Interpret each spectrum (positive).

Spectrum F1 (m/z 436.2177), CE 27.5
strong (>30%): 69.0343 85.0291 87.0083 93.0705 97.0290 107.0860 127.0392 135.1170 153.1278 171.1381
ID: C19H34NO10+; most likely C19H30O10 as [M+NH4]+. No structure assigned. (p = 0.98).
Peaks:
171.1381 = C10H19O2+
153.1278 = C10H17O+
135.1170 = C10H15+
127.0392 = C6H7O3+
107.0860 = C8H11+
97.0290 = C5H5O2+
93.0705 = C7H9+
87.0083 = C3H3O3+
85.0291 = C4H5O2+
69.0343 = C4H5O+
Ranked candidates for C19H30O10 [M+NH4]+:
8% CC(C)C1=C(OC2OC(COC(=O)CC(=O)O)C(O)C(O)C2O)CC(C)(O)CC1
7% CC(C)C1=CC(OC2OC(COC(=O)CC(=O)O)C(O)C(O)C2O)C(C)(O)CC1
85% not listed

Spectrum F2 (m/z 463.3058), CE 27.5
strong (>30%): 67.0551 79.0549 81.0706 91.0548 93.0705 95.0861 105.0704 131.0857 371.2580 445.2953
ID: The ion is C27H43O6+. (p = 0.93).
Peaks:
445.2953 = C27H41O5+
371.2580 = C24H35O3+
131.0857 = C10H11+
105.0704 = C8H9+
95.0861 = C7H11+
93.0705 = C7H9+
91.0548 = C7H7+
81.0706 = C6H9+
79.0549 = C6H7+
67.0551 = C5H7+

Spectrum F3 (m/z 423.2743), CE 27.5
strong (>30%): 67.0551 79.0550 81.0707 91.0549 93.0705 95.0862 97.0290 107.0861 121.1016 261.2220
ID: The ion is C24H39O6+. (p = 0.98).
Peaks:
261.2220 = C18H29O+
121.1016 = C9H13+
107.0861 = C8H11+
97.0290 = C5H5O2+
95.0862 = C7H11+
93.0705 = C7H9+
91.0549 = C7H7+
81.0707 = C6H9+
79.0550 = C6H7+
67.0551 = C5H7+

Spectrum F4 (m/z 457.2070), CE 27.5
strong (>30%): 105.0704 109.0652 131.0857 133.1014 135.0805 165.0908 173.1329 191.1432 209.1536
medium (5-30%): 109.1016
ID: The ion is C22H33O10+. (p = 0.99).
Peaks:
209.1536 = C13H21O2+
191.1432 = C13H19O+
173.1329 = C13H17+
165.0908 = C10H13O2+
135.0805 = C9H11O+
133.1014 = C10H13+
131.0857 = C10H11+
109.1016 = C8H13+
109.0652 = C7H9O+
105.0704 = C8H9+

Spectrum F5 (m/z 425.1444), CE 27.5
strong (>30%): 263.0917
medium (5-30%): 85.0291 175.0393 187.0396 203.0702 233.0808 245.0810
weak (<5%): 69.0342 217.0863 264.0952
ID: The ion is C20H25O10+. Likely class: Coumarins and derivatives. (p = 1.00).
Peaks:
263.0917 = C14H15O5+
245.0810 = C14H13O4+
233.0808 = C13H13O4+
203.0702 = C12H11O3+
187.0396 = C11H7O3+
175.0393 = C10H7O3+
85.0291 = C4H5O2+

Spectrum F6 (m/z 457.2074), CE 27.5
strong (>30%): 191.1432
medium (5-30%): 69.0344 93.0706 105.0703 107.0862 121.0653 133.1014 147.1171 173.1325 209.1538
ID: The ion is C22H33O10+. (p = 1.00).
Peaks:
209.1538 = C13H21O2+
191.1432 = C13H19O+
173.1325 = C13H17+
147.1171 = C11H15+
133.1014 = C10H13+
121.0653 = C8H9O+
107.0862 = C8H11+
105.0703 = C8H9+
93.0706 = C7H9+
69.0344 = C4H5O+

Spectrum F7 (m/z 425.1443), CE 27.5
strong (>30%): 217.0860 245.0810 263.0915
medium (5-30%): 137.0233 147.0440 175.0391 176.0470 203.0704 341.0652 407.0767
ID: C20H25O10+; most likely C20H24O10 as [M+H]+. No structure assigned. (p = 0.97).
Peaks:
341.0652 = C18H13O7+
263.0915 = C14H15O5+
245.0810 = C14H13O4+
217.0860 = C13H13O3+
203.0704 = C12H11O3+
176.0470 = C10H8O3+•
175.0391 = C10H7O3+
147.0440 = C9H7O2+
137.0233 = C7H5O3+

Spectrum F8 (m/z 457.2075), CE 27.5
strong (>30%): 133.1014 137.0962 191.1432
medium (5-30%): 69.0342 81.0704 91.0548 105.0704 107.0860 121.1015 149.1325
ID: The ion is C22H33O10+. (p = 0.98).
Peaks:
191.1432 = C13H19O+
149.1325 = C11H17+
137.0962 = C9H13O+
133.1014 = C10H13+
121.1015 = C9H13+
107.0860 = C8H11+
105.0704 = C8H9+
91.0548 = C7H7+
81.0704 = C6H9+
69.0342 = C4H5O+

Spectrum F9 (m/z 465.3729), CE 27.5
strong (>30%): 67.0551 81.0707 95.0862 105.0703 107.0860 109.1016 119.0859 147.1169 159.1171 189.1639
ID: The ion is C32H49O2+. (p = 0.91).
Peaks:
189.1639 = C14H21+
159.1171 = C12H15+
147.1169 = C11H15+
119.0859 = C9H11+
109.1016 = C8H13+
107.0860 = C8H11+
105.0703 = C8H9+
95.0862 = C7H11+
81.0707 = C6H9+
67.0551 = C5H7+

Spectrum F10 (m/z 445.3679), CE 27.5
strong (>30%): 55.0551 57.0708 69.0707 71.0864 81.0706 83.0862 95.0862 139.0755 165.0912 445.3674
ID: The ion is C29H49O3+. (p = 0.98).
Peaks:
445.3674 = precursor
165.0912 = C10H13O2+
139.0755 = C8H11O2+
95.0862 = C7H11+
83.0862 = C6H11+
81.0706 = C6H9+
71.0864 = C5H11+
69.0707 = C5H9+
57.0708 = C4H9+
55.0551 = C4H7+
Ranked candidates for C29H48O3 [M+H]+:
6% CC(=CC(=O)c1c(C)c(O)c(C)c(C)c1O)CCCC(C)CCCC(C)CCCC(C)C
3% CC(=CCC1=C(C)C(=O)C2(C)OC2(C)C1=O)CCCC(C)CCCC(C)CCCC(C)C
3% Cc1c(C)c2c(c(C=O)c1O)CCC(C)(CCCC(C)CCCC(C)CCCC(C)C)O2
3% Cc1cc2c(c(C)c1O)C(=O)CC(C)(CCCC(C)CCCC(C)CCCCC(C)C)O2 (in silico)
85% not listed

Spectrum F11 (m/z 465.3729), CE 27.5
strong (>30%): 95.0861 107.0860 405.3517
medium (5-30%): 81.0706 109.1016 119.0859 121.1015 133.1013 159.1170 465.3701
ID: The ion is C32H49O2+. Likely class: Prenol lipids. (p = 0.91).
Peaks:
465.3701 = precursor
405.3517 = C30H45+
159.1170 = C12H15+
133.1013 = C10H13+
121.1015 = C9H13+
119.0859 = C9H11+
109.1016 = C8H13+
107.0860 = C8H11+
95.0861 = C7H11+
81.0706 = C6H9+

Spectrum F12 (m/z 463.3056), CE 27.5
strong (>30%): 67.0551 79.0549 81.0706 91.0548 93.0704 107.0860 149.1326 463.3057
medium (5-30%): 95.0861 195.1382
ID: The ion is C27H43O6+. (p = 0.95).
Peaks:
463.3057 = precursor
195.1382 = C12H19O2+
149.1326 = C11H17+
107.0860 = C8H11+
95.0861 = C7H11+
93.0704 = C7H9+
91.0548 = C7H7+
81.0706 = C6H9+
79.0549 = C6H7+
67.0551 = C5H7+

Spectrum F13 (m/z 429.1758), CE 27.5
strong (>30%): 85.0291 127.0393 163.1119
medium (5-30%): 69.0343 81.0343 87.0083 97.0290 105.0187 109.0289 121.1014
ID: C20H29O10+; most likely C20H28O10 as [M+H]+. No structure assigned. (p = 0.93).
Peaks:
163.1119 = C11H15O+
127.0393 = C6H7O3+
121.1014 = C9H13+
109.0289 = C6H5O2+
105.0187 = C3H5O4+
97.0290 = C5H5O2+
87.0083 = C3H3O3+
85.0291 = C4H5O2+
81.0343 = C5H5O+
69.0343 = C4H5O+

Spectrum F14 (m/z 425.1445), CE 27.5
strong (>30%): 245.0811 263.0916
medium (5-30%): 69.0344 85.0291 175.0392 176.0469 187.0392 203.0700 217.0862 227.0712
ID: The ion is C20H25O10+. Likely class: Coumarins and derivatives. (p = 1.00).
Peaks:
263.0916 = C14H15O5+
245.0811 = C14H13O4+
227.0712 = C14H11O3+
217.0862 = C13H13O3+
203.0700 = C12H11O3+
187.0392 = C11H7O3+
175.0392 = C10H7O3+
85.0291 = C4H5O2+
69.0344 = C4H5O+

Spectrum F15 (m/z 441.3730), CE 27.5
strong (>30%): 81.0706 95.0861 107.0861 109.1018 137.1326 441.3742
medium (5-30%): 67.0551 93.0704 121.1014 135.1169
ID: The ion is C30H49O2+. (p = 1.00).
Peaks:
441.3742 = precursor
137.1326 = C10H17+
135.1169 = C10H15+
121.1014 = C9H13+
109.1018 = C8H13+
107.0861 = C8H11+
95.0861 = C7H11+
93.0704 = C7H9+
81.0706 = C6H9+
67.0551 = C5H7+
Ranked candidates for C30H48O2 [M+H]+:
8% allobetulone, CC1(C)CCC23CCC4(C)C(CCC5C6(C)CCC(=O)C(C)(C)C6CCC54C)C2C1OC3
4% Betulinaldehyde, C=C(C)C1CCC2(C=O)CCC3(C)C(CCC4C5(C)CCC(O)C(C)(C)C5CCC43C)C12
4% CC1(C)CCC23CCC4(C)C(CCC5C6(C)C(=O)CCC(C)(C)C6CCC54C)C2C1OC3
3% C=C(C=O)C1CCC2(C)CCC3(C)C(CCC4C5(C)CCC(O)C(C)(C)C5CCC43C)C12
81% not listed

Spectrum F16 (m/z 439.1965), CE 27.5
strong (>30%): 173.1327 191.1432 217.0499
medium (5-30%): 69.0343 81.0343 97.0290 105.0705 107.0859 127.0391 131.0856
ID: The ion is C22H31O9+. (p = 0.98).
Peaks:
217.0499 = C12H9O4+
191.1432 = C13H19O+
173.1327 = C13H17+
131.0856 = C10H11+
127.0391 = C6H7O3+
107.0859 = C8H11+
105.0705 = C8H9+
97.0290 = C5H5O2+
81.0343 = C5H5O+
69.0343 = C4H5O+

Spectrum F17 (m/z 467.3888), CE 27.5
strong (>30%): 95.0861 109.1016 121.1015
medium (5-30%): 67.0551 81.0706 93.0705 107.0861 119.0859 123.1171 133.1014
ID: The ion is C32H51O2+. (p = 1.00).
Peaks:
133.1014 = C10H13+
123.1171 = C9H15+
121.1015 = C9H13+
119.0859 = C9H11+
109.1016 = C8H13+
107.0861 = C8H11+
95.0861 = C7H11+
93.0705 = C7H9+
81.0706 = C6H9+
67.0551 = C5H7+

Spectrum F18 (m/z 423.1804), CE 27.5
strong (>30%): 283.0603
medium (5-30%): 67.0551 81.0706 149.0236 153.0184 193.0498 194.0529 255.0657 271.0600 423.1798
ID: The ion is C25H27O6+. (p = 0.99).
Peaks:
423.1798 = precursor
283.0603 = C16H11O5+
271.0600 = C15H11O5+
255.0657 = C15H11O4+
193.0498 = C10H9O4+
153.0184 = C7H5O4+
149.0236 = C8H5O3+
81.0706 = C6H9+
67.0551 = C5H7+

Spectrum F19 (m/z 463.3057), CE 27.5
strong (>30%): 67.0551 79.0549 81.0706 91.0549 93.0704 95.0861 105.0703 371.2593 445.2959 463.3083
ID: The ion is C27H43O6+. (p = 0.93).
Peaks:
463.3083 = precursor
445.2959 = C27H41O5+
371.2593 = C24H35O3+
105.0703 = C8H9+
95.0861 = C7H11+
93.0704 = C7H9+
91.0549 = C7H7+
81.0706 = C6H9+
79.0549 = C6H7+
67.0551 = C5H7+

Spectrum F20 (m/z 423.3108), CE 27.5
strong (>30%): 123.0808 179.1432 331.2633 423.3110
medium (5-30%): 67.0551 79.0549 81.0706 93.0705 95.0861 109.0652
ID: C25H43O5+; most likely C25H42O5 as [M+H]+. No structure assigned. (p = 0.82).
Peaks:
423.3110 = precursor
331.2633 = C22H35O2+
179.1432 = C12H19O+
123.0808 = C8H11O+
109.0652 = C7H9O+
95.0861 = C7H11+
93.0705 = C7H9+
81.0706 = C6H9+
79.0549 = C6H7+
67.0551 = C5H7+
Ranked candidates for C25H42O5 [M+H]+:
16% CCCCCc1oc(C=CCCCCCCCCC(=O)OCC(O)CO)c(C)c1C (in silico)
84% not listed

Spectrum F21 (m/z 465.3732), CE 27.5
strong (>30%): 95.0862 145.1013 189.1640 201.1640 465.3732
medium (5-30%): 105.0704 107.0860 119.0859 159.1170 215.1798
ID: The ion is C32H49O2+. (p = 1.00).
Peaks:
465.3732 = precursor
215.1798 = C16H23+
201.1640 = C15H21+
189.1640 = C14H21+
159.1170 = C12H15+
145.1013 = C11H13+
119.0859 = C9H11+
107.0860 = C8H11+
105.0704 = C8H9+
95.0862 = C7H11+

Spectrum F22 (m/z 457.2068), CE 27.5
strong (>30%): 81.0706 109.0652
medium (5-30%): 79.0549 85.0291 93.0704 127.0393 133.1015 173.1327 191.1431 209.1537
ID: The ion is C22H33O10+. (p = 0.99).
Peaks:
209.1537 = C13H21O2+
191.1431 = C13H19O+
173.1327 = C13H17+
133.1015 = C10H13+
127.0393 = C6H7O3+
109.0652 = C7H9O+
93.0704 = C7H9+
85.0291 = C4H5O2+
81.0706 = C6H9+
79.0549 = C6H7+

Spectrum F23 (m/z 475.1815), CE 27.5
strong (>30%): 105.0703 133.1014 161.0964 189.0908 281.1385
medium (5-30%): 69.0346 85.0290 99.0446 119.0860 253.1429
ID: Ion C21H31O12+; neutral C21H30O12, RDBE 7; structure open.
Peaks:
281.1385 = C15H21O5+
253.1429 = C14H21O4+
189.0908 = C12H13O2+
161.0964 = C11H13O+
133.1014 = C10H13+
119.0860 = C9H11+
105.0703 = C8H9+
99.0446 = C5H7O2+
85.0290 = C4H5O2+
69.0346 = C4H5O+

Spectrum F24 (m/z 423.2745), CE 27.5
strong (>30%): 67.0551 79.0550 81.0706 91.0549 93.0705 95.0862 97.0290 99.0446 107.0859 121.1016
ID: The ion is C24H39O6+. (p = 0.98).
Peaks:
121.1016 = C9H13+
107.0859 = C8H11+
99.0446 = C5H7O2+
97.0290 = C5H5O2+
95.0862 = C7H11+
93.0705 = C7H9+
91.0549 = C7H7+
81.0706 = C6H9+
79.0550 = C6H7+
67.0551 = C5H7+

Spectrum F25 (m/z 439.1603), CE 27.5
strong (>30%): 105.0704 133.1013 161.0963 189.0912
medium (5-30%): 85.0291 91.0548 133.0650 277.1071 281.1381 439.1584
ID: Best ion formula, uncertain: C21H27O10+. (p = 0.63).
Peaks:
439.1584 = precursor
281.1381 = C15H21O5+
277.1071 = C15H17O5+
189.0912 = C12H13O2+
161.0963 = C11H13O+
133.1013 = C10H13+
133.0650 = C9H9O+
105.0704 = C8H9+
91.0548 = C7H7+
85.0291 = C4H5O2+

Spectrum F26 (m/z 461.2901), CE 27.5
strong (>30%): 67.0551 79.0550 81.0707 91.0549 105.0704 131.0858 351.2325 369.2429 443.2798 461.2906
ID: The ion is C27H41O6+. (p = 0.99).
Peaks:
461.2906 = precursor
443.2798 = C27H39O5+
369.2429 = C24H33O3+
351.2325 = C24H31O2+
131.0858 = C10H11+
105.0704 = C8H9+
91.0549 = C7H7+
81.0707 = C6H9+
79.0550 = C6H7+
67.0551 = C5H7+

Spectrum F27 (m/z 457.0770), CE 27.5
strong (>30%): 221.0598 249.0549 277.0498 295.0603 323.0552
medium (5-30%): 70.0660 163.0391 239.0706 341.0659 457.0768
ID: Level 4: C22H17O11+.
Peaks:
457.0768 = precursor
341.0659 = C18H13O7+
323.0552 = C18H11O6+
295.0603 = C17H11O5+
277.0498 = C17H9O4+
249.0549 = C16H9O3+
239.0706 = C15H11O3+
221.0598 = C15H9O2+
163.0391 = C9H7O3+

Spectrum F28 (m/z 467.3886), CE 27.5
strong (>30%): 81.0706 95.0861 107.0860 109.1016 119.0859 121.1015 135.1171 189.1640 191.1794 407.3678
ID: The ion is C32H51O2+. Likely class: Prenol lipids. (p = 1.00).
Peaks:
407.3678 = C30H47+
191.1794 = C14H23+
189.1640 = C14H21+
135.1171 = C10H15+
121.1015 = C9H13+
119.0859 = C9H11+
109.1016 = C8H13+
107.0860 = C8H11+
95.0861 = C7H11+
81.0706 = C6H9+

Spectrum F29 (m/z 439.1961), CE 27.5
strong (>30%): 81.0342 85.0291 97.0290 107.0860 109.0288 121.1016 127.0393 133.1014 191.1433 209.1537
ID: The ion is C22H31O9+. (p = 0.98).
Peaks:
209.1537 = C13H21O2+
191.1433 = C13H19O+
133.1014 = C10H13+
127.0393 = C6H7O3+
121.1016 = C9H13+
109.0288 = C6H5O2+
107.0860 = C8H11+
97.0290 = C5H5O2+
85.0291 = C4H5O2+
81.0342 = C5H5O+

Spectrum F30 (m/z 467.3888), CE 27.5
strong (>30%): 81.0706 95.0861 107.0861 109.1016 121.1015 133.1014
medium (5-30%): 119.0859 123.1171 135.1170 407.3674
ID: The ion is C32H51O2+. (p = 1.00).
Peaks:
407.3674 = C30H47+
135.1170 = C10H15+
133.1014 = C10H13+
123.1171 = C9H15+
121.1015 = C9H13+
119.0859 = C9H11+
109.1016 = C8H13+
107.0861 = C8H11+
95.0861 = C7H11+
81.0706 = C6H9+

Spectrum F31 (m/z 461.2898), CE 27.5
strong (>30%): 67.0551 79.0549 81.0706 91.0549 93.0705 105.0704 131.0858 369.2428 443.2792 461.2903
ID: The ion is C27H41O6+. (p = 0.99).
Peaks:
461.2903 = precursor
443.2792 = C27H39O5+
369.2428 = C24H33O3+
131.0858 = C10H11+
105.0704 = C8H9+
93.0705 = C7H9+
91.0549 = C7H7+
81.0706 = C6H9+
79.0549 = C6H7+
67.0551 = C5H7+

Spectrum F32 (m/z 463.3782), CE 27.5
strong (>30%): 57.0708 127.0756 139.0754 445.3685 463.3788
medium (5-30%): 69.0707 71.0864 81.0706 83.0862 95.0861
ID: The ion is C29H51O4+. (p = 0.99).
Peaks:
463.3788 = precursor
445.3685 = C29H49O3+
139.0754 = C8H11O2+
127.0756 = C7H11O2+
95.0861 = C7H11+
83.0862 = C6H11+
81.0706 = C6H9+
71.0864 = C5H11+
69.0707 = C5H9+
57.0708 = C4H9+

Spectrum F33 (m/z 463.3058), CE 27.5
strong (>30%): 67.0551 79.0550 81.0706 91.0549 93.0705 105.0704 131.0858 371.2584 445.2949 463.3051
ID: The ion is C27H43O6+. (p = 0.93).
Peaks:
463.3051 = precursor
445.2949 = C27H41O5+
371.2584 = C24H35O3+
131.0858 = C10H11+
105.0704 = C8H9+
93.0705 = C7H9+
91.0549 = C7H7+
81.0706 = C6H9+
79.0550 = C6H7+
67.0551 = C5H7+

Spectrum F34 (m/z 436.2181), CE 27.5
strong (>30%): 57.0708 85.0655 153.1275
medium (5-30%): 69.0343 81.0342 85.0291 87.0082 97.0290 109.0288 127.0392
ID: C19H34NO10+; most likely C19H30O10 as [M+NH4]+. No structure assigned. (p = 0.97).
Peaks:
153.1275 = C10H17O+
127.0392 = C6H7O3+
109.0288 = C6H5O2+
97.0290 = C5H5O2+
87.0082 = C3H3O3+
85.0655 = C5H9O+
85.0291 = C4H5O2+
81.0342 = C5H5O+
69.0343 = C4H5O+
57.0708 = C4H9+

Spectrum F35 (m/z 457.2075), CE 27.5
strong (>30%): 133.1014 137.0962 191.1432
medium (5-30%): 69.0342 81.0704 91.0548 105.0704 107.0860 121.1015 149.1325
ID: The ion is C22H33O10+. (p = 0.98).
Peaks:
191.1432 = C13H19O+
149.1325 = C11H17+
137.0962 = C9H13O+
133.1014 = C10H13+
121.1015 = C9H13+
107.0860 = C8H11+
105.0704 = C8H9+
91.0548 = C7H7+
81.0704 = C6H9+
69.0342 = C4H5O+

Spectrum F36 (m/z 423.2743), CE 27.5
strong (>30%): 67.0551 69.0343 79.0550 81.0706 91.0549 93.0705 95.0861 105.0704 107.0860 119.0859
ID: The ion is C24H39O6+. (p = 0.99).
Peaks:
119.0859 = C9H11+
107.0860 = C8H11+
105.0704 = C8H9+
95.0861 = C7H11+
93.0705 = C7H9+
91.0549 = C7H7+
81.0706 = C6H9+
79.0550 = C6H7+
69.0343 = C4H5O+
67.0551 = C5H7+

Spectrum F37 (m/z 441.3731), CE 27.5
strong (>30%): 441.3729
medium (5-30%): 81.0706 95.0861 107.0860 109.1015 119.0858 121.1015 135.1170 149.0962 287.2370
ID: C30H49O2+; most likely C30H48O2 as [M+H]+. No structure assigned. Likely class: Prenol lipids. (p = 0.81).
Peaks:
441.3729 = precursor
287.2370 = C20H31O+
149.0962 = C10H13O+
135.1170 = C10H15+
121.1015 = C9H13+
119.0858 = C9H11+
109.1015 = C8H13+
107.0860 = C8H11+
95.0861 = C7H11+
81.0706 = C6H9+
Ranked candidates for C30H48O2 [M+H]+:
8% allobetulone, CC1(C)CCC23CCC4(C)C(CCC5C6(C)CCC(=O)C(C)(C)C6CCC54C)C2C1OC3
6% Canophyllal, CC1C(=O)CCC2C1(C)CCC1C2(C)CCC2(C)C3CC(C)(C)CCC3(C=O)CCC12C
86% not listed

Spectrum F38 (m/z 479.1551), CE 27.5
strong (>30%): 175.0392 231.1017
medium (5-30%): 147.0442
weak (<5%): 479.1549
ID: The ion is C23H27O11+. (p = 0.99).
Peaks:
479.1549 = precursor
231.1017 = C14H15O3+
175.0392 = C10H7O3+
147.0442 = C9H7O2+

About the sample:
Source given for the study: Ficus carica
Acquired on: Q Exactive
Dataset: Reference metabolome of Ficus carica, several tissues, redundant spectra removed
